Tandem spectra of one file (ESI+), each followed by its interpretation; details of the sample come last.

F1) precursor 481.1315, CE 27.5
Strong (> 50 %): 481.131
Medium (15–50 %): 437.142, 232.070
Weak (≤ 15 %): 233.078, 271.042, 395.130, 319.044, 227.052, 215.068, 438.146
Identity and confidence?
Likely formula C20H26O12 ([M+Na]+, ion C20H26NaO12+). Likely class: Organooxygen compounds.
Annotated peaks: m/z 481.131 precursor; m/z 437.142 C19H26NaO10+ loss of CO2; m/z 319.044 C13H12NaO8+ loss of C7H14O4; m/z 271.042 C9H12NaO8+; m/z 233.078 C11H14NaO4+; m/z 232.070 C11H13NaO4+•; m/z 227.052 C8H12NaO6+; m/z 215.068 C11H12NaO3+
Ranked candidates for C20H26O12 [M+Na]+: COc1cc(C=CCO)cc(OC)c1OC1OC(COC(=O)CC(=O)O)C(O)C(O)C1O (in silico), p=20%; something else, p=80%

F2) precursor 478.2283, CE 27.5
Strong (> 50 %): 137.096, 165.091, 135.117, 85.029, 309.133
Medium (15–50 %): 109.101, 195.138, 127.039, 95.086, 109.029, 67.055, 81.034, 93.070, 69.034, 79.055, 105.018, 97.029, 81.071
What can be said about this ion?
Best ion formula, uncertain: C21H36NO11+.
Annotated peaks: m/z 195.138 C12H19O2+; m/z 165.091 C10H13O2+; m/z 137.096 C9H13O+; m/z 135.117 C10H15+; m/z 127.039 C6H7O3+; m/z 109.101 C8H13+; m/z 109.029 C6H5O2+; m/z 105.018 C3H5O4+; m/z 97.029 C5H5O2+; m/z 95.086 C7H11+; m/z 93.070 C7H9+; m/z 85.029 C4H5O2+; m/z 81.071 C6H9+; m/z 81.034 C5H5O+; m/z 79.055 C6H7+; m/z 69.034 C4H5O+; m/z 67.055 C5H7+

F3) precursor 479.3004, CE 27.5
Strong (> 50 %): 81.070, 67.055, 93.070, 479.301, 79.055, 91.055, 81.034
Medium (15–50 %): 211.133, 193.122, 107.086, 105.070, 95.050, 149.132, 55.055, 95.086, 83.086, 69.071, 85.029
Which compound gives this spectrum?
Ion formula C27H43O7+; adduct and structure open.
Annotated peaks: m/z 479.301 precursor; m/z 211.133 C12H19O3+; m/z 193.122 C12H17O2+; m/z 149.132 C11H17+; m/z 107.086 C8H11+; m/z 105.070 C8H9+; m/z 95.086 C7H11+; m/z 95.050 C6H7O+; m/z 93.070 C7H9+; m/z 91.055 C7H7+; m/z 85.029 C4H5O2+; m/z 83.086 C6H11+; m/z 81.070 C6H9+; m/z 81.034 C5H5O+; m/z 79.055 C6H7+; m/z 69.071 C5H9+; m/z 67.055 C5H7+; m/z 55.055 C4H7+

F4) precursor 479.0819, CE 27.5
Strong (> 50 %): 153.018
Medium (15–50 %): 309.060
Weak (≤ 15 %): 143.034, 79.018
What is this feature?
Ion formula C21H19O13+; adduct and structure open.
Annotated peaks: m/z 309.060 C14H13O8+ loss of C7H6O5; m/z 153.018 C7H5O4+; m/z 143.034 C6H7O4+; m/z 79.018 C5H3O+

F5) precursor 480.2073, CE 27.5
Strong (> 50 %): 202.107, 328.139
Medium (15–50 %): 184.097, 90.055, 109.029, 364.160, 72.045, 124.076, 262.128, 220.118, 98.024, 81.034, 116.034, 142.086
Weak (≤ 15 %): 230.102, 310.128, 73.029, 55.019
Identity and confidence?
Ion formula C20H34NO12+; adduct and structure open.
Annotated peaks: m/z 364.160 C15H26NO9+ loss of C5H8O3; m/z 328.139 C15H22NO7+ loss of C5H12O5; m/z 262.128 C11H20NO6+; m/z 230.102 C10H16NO5+; m/z 220.118 C9H18NO5+; m/z 202.107 C9H16NO4+; m/z 184.097 C9H14NO3+; m/z 142.086 C7H12NO2+; m/z 124.076 C7H10NO+; m/z 116.034 C4H6NO3+; m/z 109.029 C6H5O2+; m/z 98.024 C4H4NO2+; m/z 90.055 C3H8NO2+; m/z 81.034 C5H5O+; m/z 73.029 C3H5O2+; m/z 72.045 C3H6NO+; m/z 55.019 C3H3O+

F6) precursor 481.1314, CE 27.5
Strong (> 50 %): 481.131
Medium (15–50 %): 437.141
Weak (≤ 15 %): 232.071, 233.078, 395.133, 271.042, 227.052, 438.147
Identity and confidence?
Likely formula C20H26O12 ([M+Na]+, ion C20H26NaO12+). Likely class: Organooxygen compounds.
Annotated peaks: m/z 481.131 precursor; m/z 437.141 C19H26NaO10+ loss of CO2; m/z 395.133 C17H24NaO9+ loss of C3H2O3; m/z 271.042 C9H12NaO8+; m/z 233.078 C11H14NaO4+; m/z 232.071 C11H13NaO4+•
Ranked candidates for C20H26O12 [M+Na]+: COc1cc(C=CCO)cc(OC)c1OC1OC(COC(=O)CC(=O)O)C(O)C(O)C1O (in silico), p=20%; something else, p=80%

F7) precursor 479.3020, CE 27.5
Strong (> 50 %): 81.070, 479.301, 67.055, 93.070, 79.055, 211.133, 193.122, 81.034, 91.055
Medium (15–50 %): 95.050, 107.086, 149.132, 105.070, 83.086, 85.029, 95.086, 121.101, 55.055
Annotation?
Ion formula C27H43O7+; adduct and structure open.
Annotated peaks: m/z 479.301 precursor; m/z 211.133 C12H19O3+; m/z 193.122 C12H17O2+; m/z 149.132 C11H17+; m/z 121.101 C9H13+; m/z 107.086 C8H11+; m/z 105.070 C8H9+; m/z 95.086 C7H11+; m/z 95.050 C6H7O+; m/z 93.070 C7H9+; m/z 91.055 C7H7+; m/z 85.029 C4H5O2+; m/z 83.086 C6H11+; m/z 81.070 C6H9+; m/z 81.034 C5H5O+; m/z 79.055 C6H7+; m/z 67.055 C5H7+; m/z 55.055 C4H7+

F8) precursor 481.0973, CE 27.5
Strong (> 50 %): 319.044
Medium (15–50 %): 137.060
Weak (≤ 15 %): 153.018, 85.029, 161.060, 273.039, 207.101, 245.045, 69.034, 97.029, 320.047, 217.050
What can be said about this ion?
C21H20O13, [M+H]+: Myricetin-3-O-galactoside or an isomer (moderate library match). O=c1c(OC2OC(CO)C(O)C(O)C2O)c(-c2cc(O)c(O)c(O)c2)oc2cc(O)cc(O)c12. Compound class: Flavonoids.
Annotated peaks: m/z 319.044 C15H11O8+ loss of C6H10O5; m/z 273.039 C14H9O6+; m/z 245.045 C13H9O5+; m/z 217.050 C12H9O4+; m/z 153.018 C7H5O4+; m/z 97.029 C5H5O2+; m/z 85.029 C4H5O2+; m/z 69.034 C4H5O+

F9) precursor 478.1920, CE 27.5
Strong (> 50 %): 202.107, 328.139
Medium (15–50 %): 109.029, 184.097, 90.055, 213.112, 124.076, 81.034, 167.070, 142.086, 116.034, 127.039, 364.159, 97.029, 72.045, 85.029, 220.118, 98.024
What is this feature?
The ion is best explained as C20H32NO12+.
Annotated peaks: m/z 364.159 C15H26NO9+ loss of C5H6O3; m/z 328.139 C15H22NO7+ loss of C5H10O5; m/z 220.118 C9H18NO5+; m/z 213.112 C11H17O4+; m/z 202.107 C9H16NO4+; m/z 184.097 C9H14NO3+; m/z 167.070 C9H11O3+; m/z 127.039 C6H7O3+; m/z 109.029 C6H5O2+; m/z 97.029 C5H5O2+; m/z 85.029 C4H5O2+; m/z 81.034 C5H5O+

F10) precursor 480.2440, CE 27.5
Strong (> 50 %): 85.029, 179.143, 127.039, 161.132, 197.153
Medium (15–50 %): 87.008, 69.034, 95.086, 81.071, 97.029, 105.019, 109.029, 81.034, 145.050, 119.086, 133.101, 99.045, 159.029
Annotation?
Likely formula C21H34O11 ([M+NH4]+, ion C21H38NO11+).
Annotated peaks: m/z 197.153 C12H21O2+; m/z 179.143 C12H19O+; m/z 161.132 C12H17+; m/z 159.029 C6H7O5+; m/z 145.050 C6H9O4+; m/z 133.101 C10H13+; m/z 127.039 C6H7O3+; m/z 119.086 C9H11+; m/z 109.029 C6H5O2+; m/z 105.019 C3H5O4+; m/z 99.045 C5H7O2+; m/z 97.029 C5H5O2+; m/z 95.086 C7H11+; m/z 87.008 C3H3O3+; m/z 85.029 C4H5O2+; m/z 81.071 C6H9+; m/z 81.034 C5H5O+; m/z 69.034 C4H5O+

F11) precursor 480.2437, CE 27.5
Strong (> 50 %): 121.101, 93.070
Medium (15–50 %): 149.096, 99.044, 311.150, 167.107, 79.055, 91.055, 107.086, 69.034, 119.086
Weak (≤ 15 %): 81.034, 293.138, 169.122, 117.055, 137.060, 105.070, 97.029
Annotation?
Likely formula C21H34O11 ([M+NH4]+, ion C21H38NO11+).
Annotated peaks: m/z 169.122 C10H17O2+; m/z 167.107 C10H15O2+; m/z 149.096 C10H13O+; m/z 137.060 C8H9O2+; m/z 121.101 C9H13+; m/z 119.086 C9H11+; m/z 117.055 C5H9O3+; m/z 107.086 C8H11+; m/z 105.070 C8H9+; m/z 99.044 C5H7O2+; m/z 97.029 C5H5O2+; m/z 93.070 C7H9+; m/z 91.055 C7H7+; m/z 81.034 C5H5O+; m/z 79.055 C6H7+; m/z 69.034 C4H5O+

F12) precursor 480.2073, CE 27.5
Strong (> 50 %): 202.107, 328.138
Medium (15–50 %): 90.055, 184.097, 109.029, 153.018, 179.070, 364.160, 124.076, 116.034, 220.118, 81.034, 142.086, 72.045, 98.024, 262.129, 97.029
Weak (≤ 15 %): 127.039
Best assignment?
Ion formula C20H34NO12+; adduct and structure open.
Annotated peaks: m/z 364.160 C15H26NO9+ loss of C5H8O3; m/z 328.138 C15H22NO7+ loss of C5H12O5; m/z 262.129 C11H20NO6+; m/z 220.118 C9H18NO5+; m/z 202.107 C9H16NO4+; m/z 184.097 C9H14NO3+; m/z 179.070 C10H11O3+; m/z 153.018 C7H5O4+; m/z 142.086 C7H12NO2+; m/z 127.039 C6H7O3+; m/z 124.076 C7H10NO+; m/z 116.034 C4H6NO3+; m/z 109.029 C6H5O2+; m/z 98.024 C4H4NO2+; m/z 97.029 C5H5O2+; m/z 90.055 C3H8NO2+; m/z 81.034 C5H5O+; m/z 72.045 C3H6NO+

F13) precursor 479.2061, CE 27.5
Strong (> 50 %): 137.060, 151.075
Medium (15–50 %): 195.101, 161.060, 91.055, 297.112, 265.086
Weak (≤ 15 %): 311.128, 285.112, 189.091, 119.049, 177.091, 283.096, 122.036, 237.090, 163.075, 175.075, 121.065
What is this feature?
Ion formula C28H31O7+; adduct and structure open.
Annotated peaks: m/z 311.128 C19H19O4+ loss of C9H12O3; m/z 297.112 C18H17O4+ loss of C10H14O3; m/z 285.112 C17H17O4+ loss of C11H14O3; m/z 283.096 C17H15O4+ loss of C11H16O3; m/z 265.086 C17H13O3+; m/z 237.090 C16H13O2+; m/z 195.101 C11H15O3+; m/z 189.091 C12H13O2+; m/z 177.091 C11H13O2+; m/z 175.075 C11H11O2+; m/z 163.075 C10H11O2+; m/z 161.060 C10H9O2+; m/z 151.075 C9H11O2+; m/z 137.060 C8H9O2+; m/z 121.065 C8H9O+; m/z 119.049 C8H7O+; m/z 91.055 C7H7+

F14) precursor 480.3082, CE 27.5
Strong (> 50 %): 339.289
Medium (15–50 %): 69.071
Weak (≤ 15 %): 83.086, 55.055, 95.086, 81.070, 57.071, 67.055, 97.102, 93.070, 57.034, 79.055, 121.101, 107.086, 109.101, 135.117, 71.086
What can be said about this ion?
Lipid: LPE 18:1 (C23H46NO7P, [M+H]+).
Annotated peaks: m/z 339.289 C21H39O3+ loss of C2H8NO4P; m/z 135.117 C10H15+; m/z 121.101 C9H13+; m/z 109.101 C8H13+; m/z 107.086 C8H11+; m/z 97.102 C7H13+; m/z 95.086 C7H11+; m/z 93.070 C7H9+; m/z 83.086 C6H11+; m/z 81.070 C6H9+; m/z 79.055 C6H7+; m/z 71.086 C5H11+; m/z 69.071 C5H9+; m/z 67.055 C5H7+; m/z 57.071 C4H9+; m/z 57.034 C3H5O+; m/z 55.055 C4H7+

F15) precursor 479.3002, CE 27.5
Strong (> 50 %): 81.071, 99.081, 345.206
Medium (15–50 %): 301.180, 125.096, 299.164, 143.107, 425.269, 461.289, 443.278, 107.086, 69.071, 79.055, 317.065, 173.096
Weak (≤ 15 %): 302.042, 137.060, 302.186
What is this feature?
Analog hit: Ecdysterone | CC(C)(O)CCC(O)C(C)(O)C1CCC2(O)C3=CC(=O)C4CC(O)C(O)CC4(C)C3CCC12C | [M+H-H2O]+ | delta +15.9949 | +O. That gives C27H43O7+. The scaffold is a hypothesis.
Annotated peaks: m/z 461.289 C27H41O6+ loss of H2O; m/z 443.278 C27H39O5+ loss of 2 H2O; m/z 425.269 C27H37O4+ loss of 3 H2O; m/z 345.206 C21H29O4+ loss of C6H14O3; m/z 301.180 C19H25O3+ loss of C8H18O4; m/z 173.096 C12H13O+; m/z 143.107 C8H15O2+; m/z 125.096 C8H13O+; m/z 107.086 C8H11+; m/z 99.081 C6H11O+; m/z 81.071 C6H9+; m/z 79.055 C6H7+; m/z 69.071 C5H9+

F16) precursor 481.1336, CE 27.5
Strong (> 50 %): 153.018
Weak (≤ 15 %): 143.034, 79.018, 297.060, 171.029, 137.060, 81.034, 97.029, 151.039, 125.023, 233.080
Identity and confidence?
Likely formula C22H24O12 ([M+H]+, ion C22H25O12+).
Annotated peaks: m/z 297.060 C13H13O8+ loss of C9H12O4; m/z 233.080 C13H13O4+; m/z 171.029 C7H7O5+; m/z 153.018 C7H5O4+; m/z 151.039 C8H7O3+; m/z 143.034 C6H7O4+; m/z 137.060 C8H9O2+; m/z 125.023 C6H5O3+; m/z 97.029 C5H5O2+; m/z 81.034 C5H5O+; m/z 79.018 C5H3O+

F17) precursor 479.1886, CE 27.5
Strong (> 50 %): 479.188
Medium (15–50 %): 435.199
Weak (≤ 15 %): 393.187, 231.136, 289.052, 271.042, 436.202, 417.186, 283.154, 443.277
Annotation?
Likely formula C22H32O10 ([M+Na]+, ion C22H32NaO10+).
Annotated peaks: m/z 479.188 precursor; m/z 435.199 C21H32NaO8+ loss of CO2; m/z 289.052 C9H14NaO9+ loss of C13H18O; m/z 283.154 C15H23O5+ loss of C7H9NaO5; m/z 271.042 C9H12NaO8+; m/z 231.136 C13H20NaO2+
Ranked candidates for C22H32O10 [M+Na]+: CC1=CC(=O)CC(C)(C)C1C=CC(C)OC1OC(COC(=O)CC(=O)O)C(O)C(O)C1O (in silico), p=16%; something else, p=84%

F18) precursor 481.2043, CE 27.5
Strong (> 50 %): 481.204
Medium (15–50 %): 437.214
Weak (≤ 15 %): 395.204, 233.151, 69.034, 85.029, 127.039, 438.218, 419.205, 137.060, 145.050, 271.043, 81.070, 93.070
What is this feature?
Likely formula C22H34O10 ([M+Na]+, ion C22H34NaO10+).
Annotated peaks: m/z 481.204 precursor; m/z 437.214 C21H34NaO8+ loss of CO2; m/z 419.205 C21H32NaO7+ loss of CH2O3; m/z 395.204 C19H32NaO7+ loss of C3H2O3; m/z 271.043 C9H12NaO8+; m/z 233.151 C13H22NaO2+; m/z 145.050 C6H9O4+; m/z 137.060 C8H9O2+; m/z 127.039 C6H7O3+; m/z 93.070 C7H9+; m/z 85.029 C4H5O2+; m/z 81.070 C6H9+; m/z 69.034 C4H5O+
Ranked candidates for C22H34O10 [M+Na]+: CC1=CC(=O)CC(C)(C)C1CCC(C)OC1OC(COC(=O)CC(=O)O)C(O)C(O)C1O, p=35%; something else, p=65%

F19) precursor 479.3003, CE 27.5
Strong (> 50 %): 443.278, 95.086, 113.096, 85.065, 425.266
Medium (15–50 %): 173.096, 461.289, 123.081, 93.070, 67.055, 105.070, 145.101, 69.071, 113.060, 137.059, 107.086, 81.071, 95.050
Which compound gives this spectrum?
Level 3: related to the [M+H]+ ion of Ponasterone A, CC(C)CCC(O)C(C)(O)C1CCC2(O)C3=CC(=O)C4CC(O)C(O)CC4(C)C3CCC12C, with +O -H2 (+13.9793 Da). That gives C27H42O7 ([M+H]+). Treat the relationship as a lead only.
Annotated peaks: m/z 461.289 C27H41O6+ loss of H2O; m/z 443.278 C27H39O5+ loss of 2 H2O; m/z 173.096 C12H13O+; m/z 145.101 C11H13+; m/z 137.059 C8H9O2+; m/z 123.081 C8H11O+; m/z 113.060 C6H9O2+; m/z 107.086 C8H11+; m/z 105.070 C8H9+; m/z 95.086 C7H11+; m/z 95.050 C6H7O+; m/z 93.070 C7H9+; m/z 85.065 C5H9O+; m/z 81.071 C6H9+; m/z 69.071 C5H9+; m/z 67.055 C5H7+

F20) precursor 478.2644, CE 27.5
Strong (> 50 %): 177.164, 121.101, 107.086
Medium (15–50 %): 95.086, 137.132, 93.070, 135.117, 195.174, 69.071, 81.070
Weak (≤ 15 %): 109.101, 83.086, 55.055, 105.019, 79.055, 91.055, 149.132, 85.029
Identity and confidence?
Likely formula C22H36O10 ([M+NH4]+, ion C22H40NO10+).
Annotated peaks: m/z 195.174 C13H23O+; m/z 177.164 C13H21+; m/z 149.132 C11H17+; m/z 137.132 C10H17+; m/z 135.117 C10H15+; m/z 121.101 C9H13+; m/z 109.101 C8H13+; m/z 107.086 C8H11+; m/z 105.019 C3H5O4+; m/z 95.086 C7H11+; m/z 93.070 C7H9+; m/z 91.055 C7H7+; m/z 85.029 C4H5O2+; m/z 83.086 C6H11+; m/z 81.070 C6H9+; m/z 79.055 C6H7+; m/z 69.071 C5H9+; m/z 55.055 C4H7+

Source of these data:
Study organism: Stachyurus yunnanensis
Instrument: Q Exactive
Project: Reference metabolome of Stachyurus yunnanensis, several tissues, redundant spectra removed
